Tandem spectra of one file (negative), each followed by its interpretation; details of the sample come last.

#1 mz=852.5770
255.2327,100
329.2480,63
792.5562,50 [C45H79NO8P-]
555.4142,23
385.4561,22
402.2540,21
332.2036,20 [C23H26NO-]
695.2646,20
529.4515,20 [C34H59NO3-•]
324.9879,20
Assignment: Level 3: PC 16:0_22:5 | C46H82NO8P | [M+HCOO]-. Energy setting: 30.

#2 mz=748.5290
329.2488,100 [C22H33O2-]
748.5278,45 [C43H75NO7P- (precursor)]
78.9578,22
196.0374,9
140.0101,9
328.3448,8
650.9642,8
81.8763,8
285.8914,8
331.2577,7
Assignment: [M-H]- of PE O-38:6, C43H76NO7P. Energy setting: 30.

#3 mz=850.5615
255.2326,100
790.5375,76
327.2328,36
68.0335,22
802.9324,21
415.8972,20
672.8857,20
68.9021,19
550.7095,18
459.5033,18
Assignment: PC 16:0_22:6, C46H80NO8P, [M+HCOO]-; phosphatidylcholine by its class-specific fragments. Double-bond positions are not determined. Energy setting: 30.

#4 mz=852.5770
303.2330,100
281.2486,79
792.5544,68
709.5372,13 [C45H74O4P-]
70.9973,11
109.0305,11 [C6H5O2-]
299.8744,11
642.1368,11
194.1494,11
492.5251,10
Assignment: [M+HCOO]- of PC 18:1_20:4, C46H82NO8P (rule-based lipid annotation). Energy setting: 30.

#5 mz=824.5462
255.2328,100
764.5222,94
301.2172,78
78.9579,31
197.2289,23 [C14H29-]
671.2549,22
171.7874,21
257.2274,21
241.7886,20
738.7095,20
Assignment: Fragments are those of a phosphatidylcholine. Mass fits PC 16:0_20:5, C44H78NO8P, as [M+HCOO]-. Chain lengths come from the fragments; sn-positions and double-bond positions are open. Energy setting: 30.
